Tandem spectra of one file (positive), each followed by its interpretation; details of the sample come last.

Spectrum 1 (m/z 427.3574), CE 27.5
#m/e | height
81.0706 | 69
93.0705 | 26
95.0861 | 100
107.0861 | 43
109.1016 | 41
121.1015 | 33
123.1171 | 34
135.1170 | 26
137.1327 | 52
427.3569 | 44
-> Composition C29H47O2+; not identified further. Likely class: Prenol lipids. Confidence 0.97.
Peak assignments: 81.0706 C6H9+; 93.0705 C7H9+; 95.0861 C7H11+; 107.0861 C8H11+; 109.1016 C8H13+; 121.1015 C9H13+; 123.1171 C9H15+; 135.1170 C10H15+; 137.1327 C10H17+; 427.3569 precursor

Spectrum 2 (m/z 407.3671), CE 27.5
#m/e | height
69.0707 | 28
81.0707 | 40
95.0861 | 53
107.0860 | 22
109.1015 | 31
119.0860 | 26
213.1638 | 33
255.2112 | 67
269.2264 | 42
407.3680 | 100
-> Composition C30H47+; not identified further. Confidence 0.97.
Peak assignments: 69.0707 C5H9+; 81.0707 C6H9+; 95.0861 C7H11+; 107.0860 C8H11+; 109.1015 C8H13+; 119.0860 C9H11+; 213.1638 C16H21+; 255.2112 C19H27+; 269.2264 C20H29+; 407.3680 precursor

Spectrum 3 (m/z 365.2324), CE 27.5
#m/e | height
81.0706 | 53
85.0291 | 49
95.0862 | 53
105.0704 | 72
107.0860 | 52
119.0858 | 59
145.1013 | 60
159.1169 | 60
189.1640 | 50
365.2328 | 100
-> Composition C21H33O5+; not identified further. Confidence 1.00.
Peak assignments: 81.0706 C6H9+; 85.0291 C4H5O2+; 95.0862 C7H11+; 105.0704 C8H9+; 107.0860 C8H11+; 119.0858 C9H11+; 145.1013 C11H13+; 159.1169 C12H15+; 189.1640 C14H21+; 365.2328 precursor

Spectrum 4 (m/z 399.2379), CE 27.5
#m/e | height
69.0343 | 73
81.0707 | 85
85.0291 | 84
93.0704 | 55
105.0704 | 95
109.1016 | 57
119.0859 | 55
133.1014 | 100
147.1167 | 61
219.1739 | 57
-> Composition C21H35O7+; not identified further. Confidence 0.99.
Peak assignments: 69.0343 C4H5O+; 81.0707 C6H9+; 85.0291 C4H5O2+; 93.0704 C7H9+; 105.0704 C8H9+; 109.1016 C8H13+; 119.0859 C9H11+; 133.1014 C10H13+; 147.1167 C11H15+; 219.1739 C15H23O+

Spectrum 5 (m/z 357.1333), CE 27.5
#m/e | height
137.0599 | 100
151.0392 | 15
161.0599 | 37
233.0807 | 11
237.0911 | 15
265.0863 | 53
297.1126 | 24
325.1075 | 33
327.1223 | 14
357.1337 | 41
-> Composition C20H21O6+; not identified further. Confidence 1.00.
Peak assignments: 137.0599 C8H9O2+; 151.0392 C8H7O3+; 161.0599 C10H9O2+; 233.0807 C13H13O4+; 237.0911 C16H13O2+; 265.0863 C17H13O3+ (loss of C3H8O3); 297.1126 C18H17O4+ (loss of C2H4O2); 325.1075 C19H17O5+ (loss of CH4O); 357.1337 precursor

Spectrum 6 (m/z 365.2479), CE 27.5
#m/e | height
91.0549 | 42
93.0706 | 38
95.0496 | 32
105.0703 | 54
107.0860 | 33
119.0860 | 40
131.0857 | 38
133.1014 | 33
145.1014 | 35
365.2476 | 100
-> Composition C25H33O2+; not identified further. Confidence 1.00.
Peak assignments: 91.0549 C7H7+; 93.0706 C7H9+; 95.0496 C6H7O+; 105.0703 C8H9+; 107.0860 C8H11+; 119.0860 C9H11+; 131.0857 C10H11+; 133.1014 C10H13+; 145.1014 C11H13+; 365.2476 precursor

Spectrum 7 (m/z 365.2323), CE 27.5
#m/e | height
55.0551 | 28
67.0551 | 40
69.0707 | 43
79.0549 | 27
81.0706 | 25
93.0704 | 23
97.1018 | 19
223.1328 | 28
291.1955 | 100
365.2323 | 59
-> Composition C21H33O5+; not identified further. Confidence 0.99.
Peak assignments: 55.0551 C4H7+; 67.0551 C5H7+; 69.0707 C5H9+; 79.0549 C6H7+; 81.0706 C6H9+; 93.0704 C7H9+; 97.1018 C7H13+; 223.1328 C13H19O3+; 291.1955 C18H27O3+ (loss of C3H6O2); 365.2323 precursor

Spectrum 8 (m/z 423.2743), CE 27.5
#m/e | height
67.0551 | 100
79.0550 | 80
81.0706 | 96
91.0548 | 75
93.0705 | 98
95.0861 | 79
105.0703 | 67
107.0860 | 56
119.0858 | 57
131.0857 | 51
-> Composition C24H39O6+; not identified further. Confidence 0.99.
Peak assignments: 67.0551 C5H7+; 79.0550 C6H7+; 81.0706 C6H9+; 91.0548 C7H7+; 93.0705 C7H9+; 95.0861 C7H11+; 105.0703 C8H9+; 107.0860 C8H11+; 119.0858 C9H11+; 131.0857 C10H11+

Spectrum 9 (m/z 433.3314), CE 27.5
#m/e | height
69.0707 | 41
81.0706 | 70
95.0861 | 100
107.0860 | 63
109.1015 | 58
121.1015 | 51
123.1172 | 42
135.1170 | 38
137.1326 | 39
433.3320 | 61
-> Composition C27H45O4+; not identified further. Likely class: Steroids and steroid derivatives. Confidence 1.00.
Peak assignments: 69.0707 C5H9+; 81.0706 C6H9+; 95.0861 C7H11+; 107.0860 C8H11+; 109.1015 C8H13+; 121.1015 C9H13+; 123.1172 C9H15+; 135.1170 C10H15+; 137.1326 C10H17+; 433.3320 precursor

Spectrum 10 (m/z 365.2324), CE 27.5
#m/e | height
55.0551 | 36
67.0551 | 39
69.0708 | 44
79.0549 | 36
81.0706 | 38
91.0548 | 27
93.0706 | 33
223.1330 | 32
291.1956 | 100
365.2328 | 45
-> Composition C21H33O5+; not identified further. Confidence 0.99.
Peak assignments: 55.0551 C4H7+; 67.0551 C5H7+; 69.0708 C5H9+; 79.0549 C6H7+; 81.0706 C6H9+; 91.0548 C7H7+; 93.0706 C7H9+; 223.1330 C13H19O3+; 291.1956 C18H27O3+ (loss of C3H6O2); 365.2328 precursor

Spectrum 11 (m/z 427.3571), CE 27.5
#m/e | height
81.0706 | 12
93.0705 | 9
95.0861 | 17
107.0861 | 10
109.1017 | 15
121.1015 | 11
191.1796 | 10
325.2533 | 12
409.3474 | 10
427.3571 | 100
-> Composition C29H47O2+; not identified further. Confidence 0.97.
Peak assignments: 81.0706 C6H9+; 93.0705 C7H9+; 95.0861 C7H11+; 107.0861 C8H11+; 109.1017 C8H13+; 121.1015 C9H13+; 191.1796 C14H23+; 325.2533 C23H33O+; 409.3474 C29H45O+ (loss of H2O); 427.3571 precursor

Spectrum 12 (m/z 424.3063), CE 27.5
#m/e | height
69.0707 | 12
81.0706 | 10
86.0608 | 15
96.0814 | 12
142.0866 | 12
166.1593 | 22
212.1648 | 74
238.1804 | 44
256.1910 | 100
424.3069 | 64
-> Ion formula probably C24H42NO5+. Confidence 0.81.
Peak assignments: 69.0707 C5H9+; 81.0706 C6H9+; 86.0608 C4H8NO+; 96.0814 C6H10N+; 142.0866 C7H12NO2+; 166.1593 C11H20N+; 212.1648 C12H22NO2+; 238.1804 C14H24NO2+; 256.1910 C14H26NO3+; 424.3069 precursor

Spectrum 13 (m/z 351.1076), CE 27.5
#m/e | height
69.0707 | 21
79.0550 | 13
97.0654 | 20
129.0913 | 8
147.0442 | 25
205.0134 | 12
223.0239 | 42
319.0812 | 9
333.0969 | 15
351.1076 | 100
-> Likely formula C17H18O8 ([M+H]+, ion C17H19O8+). Confidence 0.94.
Peak assignments: 69.0707 C5H9+; 79.0550 C6H7+; 97.0654 C6H9O+; 129.0913 C7H13O2+; 147.0442 C9H7O2+; 223.0239 C10H7O6+; 319.0812 C16H15O7+ (loss of CH4O); 333.0969 C17H17O7+ (loss of H2O); 351.1076 precursor

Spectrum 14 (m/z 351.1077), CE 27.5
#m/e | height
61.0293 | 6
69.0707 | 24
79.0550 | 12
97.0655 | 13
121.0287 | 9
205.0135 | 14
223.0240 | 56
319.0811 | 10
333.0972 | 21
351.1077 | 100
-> Likely formula C17H18O8 ([M+H]+, ion C17H19O8+). Confidence 0.96.
Peak assignments: 61.0293 C2H5O2+; 69.0707 C5H9+; 79.0550 C6H7+; 97.0655 C6H9O+; 121.0287 C7H5O2+; 223.0240 C10H7O6+; 319.0811 C16H15O7+ (loss of CH4O); 333.0972 C17H17O7+ (loss of H2O); 351.1077 precursor

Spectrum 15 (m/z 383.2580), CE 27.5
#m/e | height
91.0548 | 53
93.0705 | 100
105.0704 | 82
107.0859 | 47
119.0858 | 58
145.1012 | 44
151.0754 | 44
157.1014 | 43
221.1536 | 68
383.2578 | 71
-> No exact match. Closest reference: 5-[2-(furan-3-yl)ethyl]-8-hydroxy-5,6,8a-trimethyl-3,4,4a,6,7,8-hexahydronaphthalene-1-carboxylic acid, CC1CC(O)C2(C)C(C(=O)O)=CCCC2C1(C)CCc1ccoc1 ([M+H-H2O]+ 315.1955), shifted by +68.0626 (+C5H8). 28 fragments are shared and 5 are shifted. That gives C25H35O3+. The link is tentative.
Peak assignments: 91.0548 C7H7+; 93.0705 C7H9+; 105.0704 C8H9+; 107.0859 C8H11+; 119.0858 C9H11+; 145.1012 C11H13+; 157.1014 C12H13+; 383.2578 precursor

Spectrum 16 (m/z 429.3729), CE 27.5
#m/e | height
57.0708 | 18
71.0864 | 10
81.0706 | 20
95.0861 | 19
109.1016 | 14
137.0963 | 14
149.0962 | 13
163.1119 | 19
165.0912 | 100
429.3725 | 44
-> Composition C29H49O2+; not identified further. Likely class: Steroids and steroid derivatives. Confidence 1.00.
Peak assignments: 57.0708 C4H9+; 71.0864 C5H11+; 81.0706 C6H9+; 95.0861 C7H11+; 109.1016 C8H13+; 137.0963 C9H13O+; 149.0962 C10H13O+; 163.1119 C11H15O+; 165.0912 C10H13O2+; 429.3725 precursor

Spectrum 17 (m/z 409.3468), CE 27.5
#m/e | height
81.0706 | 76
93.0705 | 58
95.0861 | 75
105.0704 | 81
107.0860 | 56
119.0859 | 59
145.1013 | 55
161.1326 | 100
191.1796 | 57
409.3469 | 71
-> Composition C29H45O+; not identified further. Confidence 0.99.
Peak assignments: 81.0706 C6H9+; 93.0705 C7H9+; 95.0861 C7H11+; 105.0704 C8H9+; 107.0860 C8H11+; 119.0859 C9H11+; 145.1013 C11H13+; 161.1326 C12H17+; 191.1796 C14H23+; 409.3469 precursor

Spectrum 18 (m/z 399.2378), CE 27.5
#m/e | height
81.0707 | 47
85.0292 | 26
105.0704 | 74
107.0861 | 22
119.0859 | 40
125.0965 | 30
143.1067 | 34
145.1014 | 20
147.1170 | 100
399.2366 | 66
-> Composition C21H35O7+; not identified further. Confidence 0.99.
Peak assignments: 81.0707 C6H9+; 85.0292 C4H5O2+; 105.0704 C8H9+; 107.0861 C8H11+; 119.0859 C9H11+; 125.0965 C8H13O+; 143.1067 C8H15O2+; 145.1014 C11H13+; 147.1170 C11H15+; 399.2366 precursor

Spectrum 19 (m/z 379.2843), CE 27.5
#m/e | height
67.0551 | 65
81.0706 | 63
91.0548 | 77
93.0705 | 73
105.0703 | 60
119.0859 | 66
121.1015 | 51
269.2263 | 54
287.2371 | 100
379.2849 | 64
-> Composition C23H39O4+; not identified further. Likely class: Glycerolipids. Confidence 1.00.
Peak assignments: 67.0551 C5H7+; 81.0706 C6H9+; 91.0548 C7H7+; 93.0705 C7H9+; 105.0703 C8H9+; 119.0859 C9H11+; 121.1015 C9H13+; 269.2263 C20H29+; 287.2371 C20H31O+ (loss of C3H8O3); 379.2849 precursor

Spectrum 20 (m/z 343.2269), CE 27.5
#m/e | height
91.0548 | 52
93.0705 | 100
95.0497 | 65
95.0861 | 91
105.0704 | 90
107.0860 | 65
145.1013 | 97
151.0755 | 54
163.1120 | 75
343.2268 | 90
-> Composition C22H31O3+; not identified further. Confidence 1.00.
Peak assignments: 91.0548 C7H7+; 93.0705 C7H9+; 95.0497 C6H7O+; 95.0861 C7H11+; 105.0704 C8H9+; 107.0860 C8H11+; 145.1013 C11H13+; 151.0755 C9H11O2+; 163.1120 C11H15O+; 343.2268 precursor

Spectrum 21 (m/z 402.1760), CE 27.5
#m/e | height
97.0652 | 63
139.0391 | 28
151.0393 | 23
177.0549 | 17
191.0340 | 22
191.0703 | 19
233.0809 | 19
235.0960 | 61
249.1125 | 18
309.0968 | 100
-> Likely formula C18H24O9 ([M+NH4]+, ion C18H28NO9+). Confidence 0.90.
Peak assignments: 97.0652 C6H9O+; 139.0391 C7H7O3+; 151.0393 C8H7O3+; 177.0549 C10H9O3+; 191.0340 C10H7O4+; 191.0703 C11H11O3+; 249.1125 C14H17O4+; 309.0968 C15H17O7+ (loss of C3H11NO2)

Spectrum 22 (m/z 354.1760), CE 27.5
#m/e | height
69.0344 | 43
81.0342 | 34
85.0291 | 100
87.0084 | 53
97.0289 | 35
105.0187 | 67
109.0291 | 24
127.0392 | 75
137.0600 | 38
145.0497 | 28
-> Likely formula C14H24O9 ([M+NH4]+, ion C14H28NO9+). Likely class: Fatty Acyls. Confidence 0.94.
Peak assignments: 69.0344 C4H5O+; 81.0342 C5H5O+; 85.0291 C4H5O2+; 87.0084 C3H3O3+; 97.0289 C5H5O2+; 105.0187 C3H5O4+; 109.0291 C6H5O2+; 127.0392 C6H7O3+; 137.0600 C8H9O2+; 145.0497 C6H9O4+
Candidates for C14H24O9 [M+NH4]+, with the chance of each: CC(C)CCOC1OC(COC(=O)CC(=O)O)C(O)C(O)C1O (in silico): 0.07; CCCCCOC1OC(COC(=O)CC(=O)O)C(O)C(O)C1O (in silico): 0.05; something else: 0.88

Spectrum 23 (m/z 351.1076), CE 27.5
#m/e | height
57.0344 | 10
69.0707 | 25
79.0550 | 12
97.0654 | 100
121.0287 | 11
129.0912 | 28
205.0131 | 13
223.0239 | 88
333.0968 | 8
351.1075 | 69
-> Composition C17H19O8+; not identified further. Confidence 0.99.
Peak assignments: 57.0344 C3H5O+; 69.0707 C5H9+; 79.0550 C6H7+; 97.0654 C6H9O+; 121.0287 C7H5O2+; 129.0912 C7H13O2+; 223.0239 C10H7O6+; 333.0968 C17H17O7+ (loss of H2O); 351.1075 precursor

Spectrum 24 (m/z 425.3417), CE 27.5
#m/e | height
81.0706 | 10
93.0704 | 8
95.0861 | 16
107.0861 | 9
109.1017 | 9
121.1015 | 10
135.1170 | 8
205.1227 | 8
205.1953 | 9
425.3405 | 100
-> Composition C29H45O2+; not identified further. Confidence 0.90.
Peak assignments: 81.0706 C6H9+; 93.0704 C7H9+; 95.0861 C7H11+; 107.0861 C8H11+; 109.1017 C8H13+; 121.1015 C9H13+; 135.1170 C10H15+; 205.1227 C13H17O2+; 205.1953 C15H25+; 425.3405 precursor

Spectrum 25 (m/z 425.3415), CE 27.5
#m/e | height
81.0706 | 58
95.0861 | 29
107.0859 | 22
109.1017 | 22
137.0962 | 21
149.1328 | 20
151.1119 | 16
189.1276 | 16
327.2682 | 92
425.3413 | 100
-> Likely formula C29H44O2 ([M+H]+, ion C29H45O2+). Confidence 0.72.
Peak assignments: 81.0706 C6H9+; 95.0861 C7H11+; 107.0859 C8H11+; 109.1017 C8H13+; 137.0962 C9H13O+; 149.1328 C11H17+; 151.1119 C10H15O+; 189.1276 C13H17O+; 327.2682 C23H35O+ (loss of C6H10O); 425.3413 precursor
Candidates for C29H44O2 [M+H]+, with the chance of each: CC(C)=CC(=O)CC(C)C1CCC2(C)C3CCC4C(C)C(=O)CCC45CC35CCC12C: 0.21; CC(C)=CC(=O)CC(C)C1CCC2C3CC=C4C(C)(C)C(=O)CCC4(C)C3CCC12C: 0.08; something else: 0.71

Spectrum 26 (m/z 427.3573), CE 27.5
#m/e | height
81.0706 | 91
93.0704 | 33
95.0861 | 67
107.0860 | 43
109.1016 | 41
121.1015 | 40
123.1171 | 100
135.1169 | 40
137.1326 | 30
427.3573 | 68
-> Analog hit: Allobetulin | CC1(C)CCC23CCC4(C)C(CCC5C6(C)CCC(O)C(C)(C)C6CCC54C)C2C1OC3 | [M+H-H2O]+ | delta +1.9793 | +O -CH2. 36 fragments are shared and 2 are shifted. Ion formula C29H47O2+. The scaffold is a hypothesis.
Peak assignments: 81.0706 C6H9+; 93.0704 C7H9+; 95.0861 C7H11+; 107.0860 C8H11+; 109.1016 C8H13+; 121.1015 C9H13+; 123.1171 C9H15+; 135.1169 C10H15+; 137.1326 C10H17+; 427.3573 precursor

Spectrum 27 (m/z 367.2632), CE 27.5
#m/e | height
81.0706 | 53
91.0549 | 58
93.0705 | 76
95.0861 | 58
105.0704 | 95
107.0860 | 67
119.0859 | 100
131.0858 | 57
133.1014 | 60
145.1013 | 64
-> Composition C25H35O2+; not identified further. Likely class: Prenol lipids. Confidence 0.99.
Peak assignments: 81.0706 C6H9+; 91.0549 C7H7+; 93.0705 C7H9+; 95.0861 C7H11+; 105.0704 C8H9+; 107.0860 C8H11+; 119.0859 C9H11+; 131.0858 C10H11+; 133.1014 C10H13+; 145.1013 C11H13+
Candidates, with the chance of each: CC(C=O)=CC=CC=C(C)C=CC=C(C)C=CC1C(C)=CC(O)CC1(C)C as [M+H]+: 0.19; CC(C=O)=CC=CC=C(C)C=CC=C(C)C=CC1(O)C(C)(C)CCCC1(C)O as [M+H-H2O]+: 0.08; something else: 0.73

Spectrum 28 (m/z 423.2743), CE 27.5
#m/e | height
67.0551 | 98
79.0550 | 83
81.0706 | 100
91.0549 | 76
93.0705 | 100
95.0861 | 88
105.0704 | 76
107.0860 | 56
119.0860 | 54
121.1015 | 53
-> Composition C24H39O6+; not identified further. Confidence 0.99.
Peak assignments: 67.0551 C5H7+; 79.0550 C6H7+; 81.0706 C6H9+; 91.0549 C7H7+; 93.0705 C7H9+; 95.0861 C7H11+; 105.0704 C8H9+; 107.0860 C8H11+; 119.0860 C9H11+; 121.1015 C9H13+

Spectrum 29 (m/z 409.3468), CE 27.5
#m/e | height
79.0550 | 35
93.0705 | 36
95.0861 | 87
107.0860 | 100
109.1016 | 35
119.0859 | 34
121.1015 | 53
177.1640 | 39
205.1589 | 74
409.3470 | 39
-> Composition C29H45O+; not identified further. Confidence 0.99.
Peak assignments: 79.0550 C6H7+; 93.0705 C7H9+; 95.0861 C7H11+; 107.0860 C8H11+; 109.1016 C8H13+; 119.0859 C9H11+; 121.1015 C9H13+; 177.1640 C13H21+; 205.1589 C14H21O+; 409.3470 precursor

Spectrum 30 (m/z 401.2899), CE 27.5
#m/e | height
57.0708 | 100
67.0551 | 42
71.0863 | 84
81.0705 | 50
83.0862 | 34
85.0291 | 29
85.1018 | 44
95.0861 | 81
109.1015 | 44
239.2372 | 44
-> Composition C22H41O6+; not identified further. Confidence 1.00.
Peak assignments: 57.0708 C4H9+; 67.0551 C5H7+; 71.0863 C5H11+; 81.0705 C6H9+; 83.0862 C6H11+; 85.0291 C4H5O2+; 85.1018 C6H13+; 95.0861 C7H11+; 109.1015 C8H13+; 239.2372 C16H31O+

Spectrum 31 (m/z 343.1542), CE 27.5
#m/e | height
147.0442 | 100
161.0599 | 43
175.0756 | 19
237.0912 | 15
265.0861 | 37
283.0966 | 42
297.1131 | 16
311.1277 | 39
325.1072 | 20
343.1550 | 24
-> Composition C20H23O5+; not identified further. Confidence 1.00.
Peak assignments: 147.0442 C9H7O2+; 161.0599 C10H9O2+; 175.0756 C11H11O2+; 237.0912 C16H13O2+; 265.0861 C17H13O3+ (loss of C3H10O2); 283.0966 C17H15O4+ (loss of C3H8O); 297.1131 C18H17O4+ (loss of C2H6O); 311.1277 C19H19O4+ (loss of CH4O); 343.1550 precursor

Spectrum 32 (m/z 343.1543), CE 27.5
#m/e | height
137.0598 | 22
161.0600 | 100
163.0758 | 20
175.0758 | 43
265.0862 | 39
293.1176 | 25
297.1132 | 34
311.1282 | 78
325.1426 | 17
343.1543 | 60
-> Composition C20H23O5+; not identified further. Confidence 1.00.
Peak assignments: 137.0598 C8H9O2+; 161.0600 C10H9O2+; 163.0758 C10H11O2+; 175.0758 C11H11O2+; 265.0862 C17H13O3+ (loss of C3H10O2); 293.1176 C19H17O3+ (loss of CH6O2); 297.1132 C18H17O4+ (loss of C2H6O); 311.1282 C19H19O4+ (loss of CH4O); 343.1543 precursor

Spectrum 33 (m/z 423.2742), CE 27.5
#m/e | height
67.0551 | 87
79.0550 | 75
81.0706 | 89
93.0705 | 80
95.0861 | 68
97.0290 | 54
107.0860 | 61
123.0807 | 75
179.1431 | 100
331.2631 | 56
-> Composition C24H39O6+; not identified further. Confidence 0.99.
Peak assignments: 67.0551 C5H7+; 79.0550 C6H7+; 81.0706 C6H9+; 93.0705 C7H9+; 95.0861 C7H11+; 97.0290 C5H5O2+; 107.0860 C8H11+; 123.0807 C8H11O+; 179.1431 C12H19O+; 331.2631 C22H35O2+ (loss of C2H4O4)

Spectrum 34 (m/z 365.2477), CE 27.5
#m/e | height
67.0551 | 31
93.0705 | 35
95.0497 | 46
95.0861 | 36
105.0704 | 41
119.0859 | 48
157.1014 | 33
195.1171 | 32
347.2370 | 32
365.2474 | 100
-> Composition C25H33O2+; not identified further. Confidence 1.00.
Peak assignments: 67.0551 C5H7+; 93.0705 C7H9+; 95.0497 C6H7O+; 95.0861 C7H11+; 105.0704 C8H9+; 119.0859 C9H11+; 157.1014 C12H13+; 195.1171 C15H15+; 347.2370 C25H31O+ (loss of H2O); 365.2474 precursor

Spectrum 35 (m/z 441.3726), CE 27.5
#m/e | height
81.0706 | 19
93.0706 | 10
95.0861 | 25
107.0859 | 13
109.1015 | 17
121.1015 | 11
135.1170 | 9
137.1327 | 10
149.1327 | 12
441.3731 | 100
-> Likely formula C30H48O2 ([M+H]+, ion C30H49O2+). Likely class: Prenol lipids. Confidence 0.81.
Peak assignments: 81.0706 C6H9+; 93.0706 C7H9+; 95.0861 C7H11+; 107.0859 C8H11+; 109.1015 C8H13+; 121.1015 C9H13+; 135.1170 C10H15+; 137.1327 C10H17+; 149.1327 C11H17+; 441.3731 precursor
Candidates for C30H48O2 [M+H]+, with the chance of each: allobetulone, CC1(C)CCC23CCC4(C)C(CCC5C6(C)CCC(=O)C(C)(C)C6CCC54C)C2C1OC3: 0.08; Canophyllal, CC1C(=O)CCC2C1(C)CCC1C2(C)CCC2(C)C3CC(C)(C)CCC3(C=O)CCC12C: 0.06; something else: 0.86

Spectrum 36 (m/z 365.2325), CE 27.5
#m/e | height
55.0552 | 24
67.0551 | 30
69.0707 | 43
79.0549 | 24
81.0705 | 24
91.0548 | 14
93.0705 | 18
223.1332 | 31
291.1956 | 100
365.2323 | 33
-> Composition C21H33O5+; not identified further. Confidence 0.99.
Peak assignments: 55.0552 C4H7+; 67.0551 C5H7+; 69.0707 C5H9+; 79.0549 C6H7+; 81.0705 C6H9+; 91.0548 C7H7+; 93.0705 C7H9+; 223.1332 C13H19O3+; 291.1956 C18H27O3+ (loss of C3H6O2); 365.2323 precursor

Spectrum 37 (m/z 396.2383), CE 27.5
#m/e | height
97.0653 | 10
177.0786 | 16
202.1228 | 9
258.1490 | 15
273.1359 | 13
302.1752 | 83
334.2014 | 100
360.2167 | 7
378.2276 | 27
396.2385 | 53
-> Composition C21H34NO6+; not identified further. Confidence 0.93.
Peak assignments: 97.0653 C6H9O+; 177.0786 C10H11NO2+•; 202.1228 C13H16NO+; 302.1752 C18H24NO3+ (loss of C3H10O3); 334.2014 C19H28NO4+ (loss of C2H6O2); 360.2167 C21H30NO4+ (loss of 2 H2O); 378.2276 C21H32NO5+ (loss of H2O); 396.2385 precursor

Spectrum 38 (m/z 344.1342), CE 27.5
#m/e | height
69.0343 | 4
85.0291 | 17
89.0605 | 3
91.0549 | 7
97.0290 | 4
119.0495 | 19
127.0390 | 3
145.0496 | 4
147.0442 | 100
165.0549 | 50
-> Likely formula C15H18O8 ([M+NH4]+, ion C15H22NO8+). Likely class: Organooxygen compounds. Confidence 0.99.
Peak assignments: 69.0343 C4H5O+; 85.0291 C4H5O2+; 91.0549 C7H7+; 119.0495 C8H7O+; 145.0496 C6H9O4+; 147.0442 C9H7O2+; 165.0549 C9H9O3+
Candidates for C15H18O8 [M+NH4]+, with the chance of each: O=C(O)C=Cc1ccc(OC2OC(CO)C(O)C(O)C2O)cc1: 0.30; Coumaroyl Hexoside, O=C(C=Cc1ccc(O)cc1)OC1OC(CO)C(O)C(O)C1O: 0.08; O=C(O)C=Cc1ccccc1OC1OC(CO)C(O)C(O)C1O: 0.05; something else: 0.57

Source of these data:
Species named by the depositors: Adiantum capillus-veneris
Mass spectrometer: Q Exactive
Study: Reference metabolome of Adiantum capillus-veneris, several tissues, redundant spectra removed
